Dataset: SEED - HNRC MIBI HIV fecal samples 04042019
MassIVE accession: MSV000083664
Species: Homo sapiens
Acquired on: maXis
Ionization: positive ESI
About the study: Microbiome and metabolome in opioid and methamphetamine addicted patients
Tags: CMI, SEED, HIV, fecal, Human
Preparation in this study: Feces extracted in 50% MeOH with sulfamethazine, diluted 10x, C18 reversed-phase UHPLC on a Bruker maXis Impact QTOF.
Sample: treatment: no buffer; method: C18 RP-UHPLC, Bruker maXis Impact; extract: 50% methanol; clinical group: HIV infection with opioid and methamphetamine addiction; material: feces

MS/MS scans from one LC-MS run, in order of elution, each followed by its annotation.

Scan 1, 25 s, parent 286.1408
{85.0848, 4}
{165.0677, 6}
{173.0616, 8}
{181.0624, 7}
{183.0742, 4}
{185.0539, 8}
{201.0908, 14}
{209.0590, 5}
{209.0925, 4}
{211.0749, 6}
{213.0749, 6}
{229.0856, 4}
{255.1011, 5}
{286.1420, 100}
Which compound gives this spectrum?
Ion C17H20NO3+, likely [M+H]+ of C17H19NO3; structure open. Class: Morphinans.
Peaks:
  165.0677 C13H9+
  181.0624 C13H9O+
  201.0908 C13H13O2+
  209.0590 C14H9O2+
  209.0925 C15H13O+
  211.0749 C14H11O2+
  229.0856 C14H13O3+
  255.1011 C16H15O3+
  286.1420 C17H20NO3+ precursor
Possible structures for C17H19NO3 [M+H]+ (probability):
  CN1CCC2Cc3ccc(O)c4c3C13C2C=CC(O)C3O4, p=11%
  CN1CCC23c4c5ccc(O)c4CC1C2C=CC(O)C3O5, p=7%
  CN1CCC23c4c5ccc(O)c4OC2C=CC(O)C3C1C5, p=6%
  CC1C2C=CC(O)C3Oc4c(O)ccc5c4C23CC5N1C, p=6%
  other, p=70%

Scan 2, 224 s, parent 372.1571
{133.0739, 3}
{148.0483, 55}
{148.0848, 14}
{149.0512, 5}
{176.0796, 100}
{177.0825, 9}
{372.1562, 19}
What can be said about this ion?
Trazodone, C19H22ClN5O, [M+H]+, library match (level 2). SMILES O=c1n(CCCN2CCN(c3cccc(Cl)c3)CC2)nc2ccccn12.
Peaks:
  133.0739 C8H9N2+
  148.0483 C7H6N3O+
  148.0848 C8H10N3+
  176.0796 C9H10N3O+
  372.1562 C19H23ClN5O+ precursor

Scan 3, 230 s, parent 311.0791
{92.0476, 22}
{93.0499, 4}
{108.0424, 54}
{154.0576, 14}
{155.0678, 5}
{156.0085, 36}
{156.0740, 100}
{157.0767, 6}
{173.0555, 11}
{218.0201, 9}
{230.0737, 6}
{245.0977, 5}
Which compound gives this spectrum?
C12H14N4O4S, seen as [M+H]+. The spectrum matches Sulfadimethoxine, COc1nc(NS(=O)(=O)c2ccc(N)cc2)cc(OC)n1 (MSI level 2). Ambiguous: Sulfadoxine (COc1ncnc(NS(=O)(=O)c2ccc(N)cc2)c1OC) fits too.
Peaks:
  92.0476 C6H6N+
  108.0424 C6H6NO+
  155.0678 C8H11O3+
  156.0740 C6H10N3O2+
  173.0555 C6H9N2O4+
  218.0201 C6H8N3O4S+

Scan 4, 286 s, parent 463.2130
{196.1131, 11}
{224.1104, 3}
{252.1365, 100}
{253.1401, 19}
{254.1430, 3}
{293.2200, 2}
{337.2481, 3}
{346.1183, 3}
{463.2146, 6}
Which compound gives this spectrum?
C28H31ClN2O2, seen as [M+H]+; assigned to desmethyl loperamide, CNC(=O)C(CCN1CCC(O)(c2ccc(Cl)cc2)CC1)(c1ccccc1)c1ccccc1. Class: Benzene and substituted derivatives.
Peaks:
  252.1365 C17H18NO+
  463.2146 C28H32ClN2O2+ precursor
Possible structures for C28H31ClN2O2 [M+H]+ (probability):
  desmethyl loperamide, CNC(=O)C(CCN1CCC(O)(c2ccc(Cl)cc2)CC1)(c1ccccc1)c1ccccc1, p=99%
  other, p=1%

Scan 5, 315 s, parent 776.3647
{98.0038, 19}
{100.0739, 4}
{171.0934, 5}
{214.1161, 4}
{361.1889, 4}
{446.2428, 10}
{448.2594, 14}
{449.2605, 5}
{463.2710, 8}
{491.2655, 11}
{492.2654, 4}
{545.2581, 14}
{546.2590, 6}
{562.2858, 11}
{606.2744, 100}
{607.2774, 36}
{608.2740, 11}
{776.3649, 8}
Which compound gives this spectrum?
[M+H]+ of C40H53N7O5S2. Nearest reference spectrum Cobicistat, CC(C)c1nc(CN(C)C(=O)NC(CCN2CCOCC2)C(=O)NC(CCC(Cc2ccccc2)NC(=O)OCc2cncs2)Cc2ccccc2)cs1; the fit is partial, so an isomer is as likely.
Peaks:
  98.0038 C4H4NS+
  100.0739 C5H10NO+
  171.0934 C8H15N2S+
  214.1161 C9H16N3O3+
